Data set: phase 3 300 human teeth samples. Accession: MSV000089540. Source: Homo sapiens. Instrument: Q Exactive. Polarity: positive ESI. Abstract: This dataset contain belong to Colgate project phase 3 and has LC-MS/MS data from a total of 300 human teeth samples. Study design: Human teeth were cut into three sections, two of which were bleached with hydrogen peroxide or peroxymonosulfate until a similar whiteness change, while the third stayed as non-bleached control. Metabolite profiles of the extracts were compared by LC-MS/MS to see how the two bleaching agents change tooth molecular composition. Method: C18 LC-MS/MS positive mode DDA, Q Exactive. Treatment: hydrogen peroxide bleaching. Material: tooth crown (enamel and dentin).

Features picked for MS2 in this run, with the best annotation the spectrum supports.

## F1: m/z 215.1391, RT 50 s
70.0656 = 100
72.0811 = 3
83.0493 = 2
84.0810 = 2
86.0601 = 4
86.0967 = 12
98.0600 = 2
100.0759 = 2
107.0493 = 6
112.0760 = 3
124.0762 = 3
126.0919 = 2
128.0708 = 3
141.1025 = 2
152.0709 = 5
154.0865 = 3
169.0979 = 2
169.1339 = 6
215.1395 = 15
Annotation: Tentative: H-Pro-Val-OH (C10H18N2O3, [M+H]+), CC(C)C(NC(=O)C1CCCN1)C(=O)O, or a close isomer.

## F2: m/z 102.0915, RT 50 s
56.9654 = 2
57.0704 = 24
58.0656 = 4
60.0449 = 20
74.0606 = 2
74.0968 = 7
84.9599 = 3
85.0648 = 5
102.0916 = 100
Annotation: Main product ions: 85.0648 C5H9O+, 74.0968 C4H12N+, 74.0606 C3H8NO+, 60.0449 C2H6NO+, 58.0656 C3H8N+, 57.0704 C4H9+. Ion formula C5H12NO+; adduct and structure open. Confidence 1.00.

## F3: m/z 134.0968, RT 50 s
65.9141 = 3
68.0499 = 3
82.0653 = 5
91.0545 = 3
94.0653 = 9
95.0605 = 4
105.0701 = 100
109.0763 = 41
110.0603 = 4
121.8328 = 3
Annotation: Fragments: 105.0701 C8H9+, 94.0653 C6H8N+. Ion formula C9H12N+; adduct and structure open. Possibly formed in the source. Confidence 0.96.

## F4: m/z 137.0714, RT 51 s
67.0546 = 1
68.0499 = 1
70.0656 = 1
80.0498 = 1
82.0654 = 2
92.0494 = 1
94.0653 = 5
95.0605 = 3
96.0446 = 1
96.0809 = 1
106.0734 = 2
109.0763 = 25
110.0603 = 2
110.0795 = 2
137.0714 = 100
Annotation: Peaks explained: 110.0603 C6H8NO+, 109.0763 C6H9N2+, 95.0605 C5H7N2+, 94.0653 C6H8N+, 82.0654 C5H8N+, 80.0498 C5H6N+. Ion formula C7H9N2O+; adduct and structure open. Confidence 1.00.

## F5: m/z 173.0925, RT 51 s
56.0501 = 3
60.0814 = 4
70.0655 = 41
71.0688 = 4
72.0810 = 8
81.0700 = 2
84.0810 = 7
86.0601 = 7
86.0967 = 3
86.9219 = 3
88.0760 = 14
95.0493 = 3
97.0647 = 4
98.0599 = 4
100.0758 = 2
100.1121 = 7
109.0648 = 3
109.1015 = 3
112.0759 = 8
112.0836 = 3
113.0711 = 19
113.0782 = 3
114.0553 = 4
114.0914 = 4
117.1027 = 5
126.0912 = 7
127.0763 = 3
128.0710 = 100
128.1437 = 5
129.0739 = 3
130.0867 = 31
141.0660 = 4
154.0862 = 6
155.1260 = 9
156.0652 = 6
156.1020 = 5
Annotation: Fragment formulas: 130.0867 C6H12NO2+, 128.0710 C6H10NO2+, 113.0711 C5H9N2O+, 70.0655 C4H8N+. Likely formula C7H12N2O3 ([M+H]+, ion C7H13N2O3+). Confidence 0.96.
Candidates for C7H12N2O3 [M+H]+, with the chance of each: methyl (2S)-1-carbamoylpyrrolidine-2-carboxylate, COC(=O)C1CCCN1C(N)=O, p=0.37; other, p=0.63
